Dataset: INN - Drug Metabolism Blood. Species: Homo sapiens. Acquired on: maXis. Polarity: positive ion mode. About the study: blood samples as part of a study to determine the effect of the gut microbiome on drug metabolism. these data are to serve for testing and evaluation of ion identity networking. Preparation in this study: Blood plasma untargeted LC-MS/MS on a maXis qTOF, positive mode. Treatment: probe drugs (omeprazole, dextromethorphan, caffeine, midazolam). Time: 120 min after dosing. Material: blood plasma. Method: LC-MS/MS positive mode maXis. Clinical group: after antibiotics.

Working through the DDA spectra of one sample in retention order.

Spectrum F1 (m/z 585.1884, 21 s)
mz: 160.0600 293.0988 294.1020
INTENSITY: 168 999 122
Ion formula C20H33N4O16+; adduct and structure open. Class: Carboxylic acids and derivatives.
Peak assignments: 160.0600 C6H10NO4+

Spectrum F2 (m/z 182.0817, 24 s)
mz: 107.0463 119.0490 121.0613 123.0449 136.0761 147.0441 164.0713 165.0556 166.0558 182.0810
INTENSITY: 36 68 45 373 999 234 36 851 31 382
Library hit: Tyrosine; C9H11NO3; [M+H]+; NC(Cc1ccc(O)cc1)C(=O)O. (Carboxylic acids and derivatives).
Peak assignments: 182.0810 C9H12NO3+ precursor; 165.0556 C9H9O3+ (loss of NH3); 147.0441 C9H7O2+ (loss of H2O + NH3); 136.0761 C8H10NO+ (loss of CH2O2); 123.0449 C7H7O2+ (loss of C2H5NO); 119.0490 C8H7O+ (loss of CH5NO2)

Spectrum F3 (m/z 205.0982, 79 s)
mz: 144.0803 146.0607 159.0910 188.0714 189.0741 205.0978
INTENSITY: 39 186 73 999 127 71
C11H12N2O2, seen as [M+H]+. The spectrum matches Tryptophan, [nH]1cc(CC(N)C(=O)O)c2ccccc12 (MSI level 2). Alternative with the same formula: O=C(O)CNCc1c[nH]c2ccccc12.
Peak assignments: 205.0978 C11H13N2O2+ precursor; 188.0714 C11H10NO2+ (loss of NH3); 159.0910 C10H11N2+ (loss of CH2O2); 146.0607 C9H8NO+ (loss of C2H5NO); 144.0803 C10H10N+ (loss of CH3NO2)

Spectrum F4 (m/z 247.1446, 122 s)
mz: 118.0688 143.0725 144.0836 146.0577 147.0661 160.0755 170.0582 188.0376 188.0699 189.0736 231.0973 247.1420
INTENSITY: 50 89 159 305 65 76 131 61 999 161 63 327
Ion formula C14H19N2O2+; adduct and structure open. Class: Carboxylic acids and derivatives.
Peak assignments: 247.1420 C14H19N2O2+ precursor; 188.0699 C11H10NO2+ (loss of C3H9N); 170.0582 C11H8NO+ (loss of C3H11NO); 160.0755 C10H10NO+ (loss of C4H9NO)

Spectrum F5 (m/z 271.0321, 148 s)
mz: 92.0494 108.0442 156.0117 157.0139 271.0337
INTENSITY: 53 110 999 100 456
[M+H]+, C9H10N4O2S2, Cc1nnc(NS(=O)(=O)c2ccc(N)cc2)s1, sulfamethizole [level 2].
Peak assignments: 271.0337 C9H11N4O2S2+ precursor; 156.0117 C6H6NO2S+; 108.0442 C6H6NO+; 92.0494 C6H6N+

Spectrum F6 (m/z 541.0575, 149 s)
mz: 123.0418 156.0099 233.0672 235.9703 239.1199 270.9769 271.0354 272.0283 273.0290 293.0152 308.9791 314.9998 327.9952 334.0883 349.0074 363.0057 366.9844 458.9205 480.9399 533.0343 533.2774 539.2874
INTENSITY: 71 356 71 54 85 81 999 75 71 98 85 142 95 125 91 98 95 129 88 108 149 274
No annotation.

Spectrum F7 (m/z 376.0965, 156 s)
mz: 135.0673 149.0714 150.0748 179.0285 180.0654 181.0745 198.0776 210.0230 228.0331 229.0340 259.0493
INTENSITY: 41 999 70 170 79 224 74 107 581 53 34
Level 2: C17H17N3O5S | [M+H]+ | COc1ccc2[nH]c(S(=O)Cc3ncc(C(=O)O)c(OC)c3C)nc2c1.
Peak assignments: 228.0331 C9H10NO4S+; 210.0230 C9H8NO3S+; 181.0745 C12H9N2+; 180.0654 C9H10NO3+; 179.0285 C8H7N2OS+; 149.0714 C8H9N2O+

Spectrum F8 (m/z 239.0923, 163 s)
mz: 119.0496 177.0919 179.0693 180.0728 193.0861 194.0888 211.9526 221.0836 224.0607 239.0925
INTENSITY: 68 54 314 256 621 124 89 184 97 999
Ion C12H15O5+, likely [M+H]+ of C12H14O5; structure open.
Candidates for C12H14O5 [M+H]+, with the chance of each: 3-carboxy-4-methyl-5-propylene-2-furanpropanoic acid, CC=Cc1oc(CCC(=O)O)c(C(=O)O)c1C, p=35%; 3,4-dimethyl-5-carboxyethyl-2-furanacrylic acid, Cc1c(C=CC(=O)O)oc(CCC(=O)O)c1C, p=14%; CC1=CC(=O)C(CC(=O)O)(CC(=O)O)C(C)=C1, p=4%; CC1=CC=C(C)C(CC(=O)O)(CC(=O)O)C1=O, p=3%; something else, p=44%
Peak assignments: 239.0925 C12H15O5+ precursor; 193.0861 C11H13O3+ (loss of CH2O2); 179.0693 C10H11O3+ (loss of C2H4O2); 177.0919 C11H13O2+ (loss of CH2O3); 119.0496 C8H7O+

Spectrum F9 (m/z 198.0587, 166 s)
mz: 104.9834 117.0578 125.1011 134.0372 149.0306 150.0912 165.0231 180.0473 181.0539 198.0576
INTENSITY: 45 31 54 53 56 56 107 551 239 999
Ion formula C9H12NO2S+; adduct and structure open.
Peak assignments: 198.0576 C9H12NO2S+ precursor; 180.0473 C9H10NOS+ (loss of H2O); 150.0912 C9H12NO+ (loss of OS)

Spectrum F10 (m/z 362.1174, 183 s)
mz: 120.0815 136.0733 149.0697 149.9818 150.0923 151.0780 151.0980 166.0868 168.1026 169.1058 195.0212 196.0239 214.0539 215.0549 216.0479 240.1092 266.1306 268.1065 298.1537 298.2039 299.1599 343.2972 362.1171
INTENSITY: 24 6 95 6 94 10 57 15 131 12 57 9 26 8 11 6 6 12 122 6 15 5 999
[M+H]+ of C17H19N3O4S. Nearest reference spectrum Omeprazole sulfone, O=S(=O)(Cc1ncc(C)c(OC)c1C)c1nc2cc(OC)ccc2[nH]1; the fit is partial, so an isomer is as likely. Belongs to Organoheterocyclic compounds / Benzimidazoles.
Peak assignments: 362.1171 C17H20N3O4S+ precursor; 298.1537 C17H20N3O2+ (loss of O2S); 214.0539 C9H12NO3S+; 168.1026 C9H14NO2+; 166.0868 C9H12NO2+; 150.0923 C9H12NO+; 149.0697 C8H9N2O+; 120.0815 C8H10N+

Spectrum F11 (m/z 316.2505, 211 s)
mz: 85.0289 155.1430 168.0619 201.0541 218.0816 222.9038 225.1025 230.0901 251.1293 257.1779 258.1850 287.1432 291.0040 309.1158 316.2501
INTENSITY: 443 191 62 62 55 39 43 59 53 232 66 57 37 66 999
Ion formula C17H34NO4+; adduct and structure open. Class: Fatty Acyls.
Peak assignments: 316.2501 C17H34NO4+ precursor; 257.1779 C14H25O4+ (loss of C3H9N); 155.1430 C10H19O+; 85.0289 C4H5O2+

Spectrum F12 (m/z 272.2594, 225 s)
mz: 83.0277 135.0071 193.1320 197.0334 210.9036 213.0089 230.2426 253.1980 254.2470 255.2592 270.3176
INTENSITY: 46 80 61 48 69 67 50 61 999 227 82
Ion formula C16H34NO2+; adduct and structure open.
Candidates for C16H33NO2 [M+H]+, with the chance of each: 3-dehydrohexadecasphinganine, CCCCCCCCCCCCCC(=O)C(N)CO, p=17%; something else, p=83%
Peak assignments: 254.2470 C16H32NO+ (loss of H2O)
